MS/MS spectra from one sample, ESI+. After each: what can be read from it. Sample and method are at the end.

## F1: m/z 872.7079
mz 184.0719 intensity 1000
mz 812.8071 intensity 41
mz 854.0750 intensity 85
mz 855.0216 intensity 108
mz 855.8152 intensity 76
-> PC 42:1, C50H98NO8P, [M+H]+; phosphatidylcholine by its class-specific fragments. Sum composition; the individual chains are not resolved. It comes off at 1505 s.
Peaks:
- 184.0719 = C9H12O4+•

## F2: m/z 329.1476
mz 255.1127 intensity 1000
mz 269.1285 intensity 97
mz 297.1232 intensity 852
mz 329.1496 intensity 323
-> Likely formula C18H20N2O4 ([M+H]+, ion C18H21N2O4+). It comes off at 191 s.
Peaks:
- 255.1127 = C15H15N2O2+
- 269.1285 = C16H17N2O2+
- 297.1232 = C17H17N2O3+
- 329.1496 = precursor
Chance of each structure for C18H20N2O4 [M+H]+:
- C=CC1=C(C)C(=O)NC1=Cc1[nH]c(C=O)c(CCC(=O)OC)c1C (7%)
- CCC1=C2CCc3c([nH]c(C=O)c3CCC(=O)OC)C=C2NC1=O (7%)
- C=CC1=C(C)C(=Cc2[nH]c(C=O)c(CCC(=O)OC)c2C)NC1=O (7%)
- none of these (79%)

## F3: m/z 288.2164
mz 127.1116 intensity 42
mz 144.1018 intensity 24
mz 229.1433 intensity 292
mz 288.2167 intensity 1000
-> Ion formula C15H30NO4+; adduct and structure open. It comes off at 174 s.
Peaks:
- 127.1116 = C8H15O+
- 144.1018 = C7H14NO2+
- 229.1433 = C12H21O4+
- 288.2167 = precursor

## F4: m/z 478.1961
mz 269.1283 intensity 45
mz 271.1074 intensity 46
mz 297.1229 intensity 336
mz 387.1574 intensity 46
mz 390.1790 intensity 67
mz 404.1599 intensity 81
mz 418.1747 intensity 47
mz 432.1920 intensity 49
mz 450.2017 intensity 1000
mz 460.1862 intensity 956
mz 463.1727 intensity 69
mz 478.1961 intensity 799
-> Ion formula C26H28N3O6+; adduct and structure open. Likely class: Tetrapyrroles and derivatives. It comes off at 141 s.
Peaks:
- 269.1283 = C16H17N2O2+
- 271.1074 = C15H15N2O3+
- 297.1229 = C17H17N2O3+
- 404.1599 = C23H22N3O4+
- 418.1747 = C24H24N3O4+
- 432.1920 = C25H26N3O4+
- 450.2017 = C25H28N3O5+
- 460.1862 = C26H26N3O5+
- 478.1961 = precursor
Chance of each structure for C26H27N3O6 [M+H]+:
- C=CC1=C(C)C(=O)N=C1C=c1[nH]c(=Cc2[nH]c(C=O)c(C)c2CCC(=O)O)c(CCC(=O)O)c1C (in silico) (6%)
- C=CC1=C(C)C(C=c2[nH]c(=Cc3[nH]c(C=O)c(C)c3CCC(=O)O)c(CCC(=O)O)c2C)=NC1=O (in silico) (6%)
- none of these (88%)

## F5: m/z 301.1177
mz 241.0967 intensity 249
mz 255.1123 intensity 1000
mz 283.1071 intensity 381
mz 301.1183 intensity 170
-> Ion formula C16H17N2O4+; adduct and structure open. It comes off at 138 s.
Peaks:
- 241.0967 = C14H13N2O2+
- 255.1123 = C15H15N2O2+
- 283.1071 = C16H15N2O3+
- 301.1183 = precursor

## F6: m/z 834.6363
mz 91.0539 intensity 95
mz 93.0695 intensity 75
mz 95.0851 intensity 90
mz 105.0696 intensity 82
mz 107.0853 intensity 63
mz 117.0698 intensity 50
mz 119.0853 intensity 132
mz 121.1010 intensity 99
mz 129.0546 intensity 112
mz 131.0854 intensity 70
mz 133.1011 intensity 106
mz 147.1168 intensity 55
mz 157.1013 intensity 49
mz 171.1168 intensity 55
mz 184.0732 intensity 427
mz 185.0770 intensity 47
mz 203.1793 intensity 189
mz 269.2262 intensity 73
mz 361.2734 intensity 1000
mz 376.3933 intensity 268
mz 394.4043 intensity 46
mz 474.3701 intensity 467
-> Ion formula C49H89NO7P+; adduct and structure open. It comes off at 1442 s.
Peaks:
- 91.0539 = C7H7+
- 93.0695 = C7H9+
- 95.0851 = C7H11+
- 105.0696 = C8H9+
- 107.0853 = C8H11+
- 117.0698 = C9H9+
- 119.0853 = C9H11+
- 121.1010 = C9H13+
- 129.0546 = C6H9O3+
- 131.0854 = C10H11+
- 133.1011 = C10H13+
- 147.1168 = C11H15+
- 157.1013 = C12H13+
- 171.1168 = C13H15+
- 184.0732 = C5H15NO4P+
- 203.1793 = C15H23+
- 269.2262 = C20H29+
- 361.2734 = C23H37O3+
- 376.3933 = C26H50N+
- 394.4043 = C26H52NO+
- 474.3701 = C26H53NO4P+

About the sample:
Species: Homo sapiens
MS platform: LTQ Velos ETD
Method: LC-MS/MS lipidomics positive mode
Clinical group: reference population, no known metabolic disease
Material: blood plasma
Data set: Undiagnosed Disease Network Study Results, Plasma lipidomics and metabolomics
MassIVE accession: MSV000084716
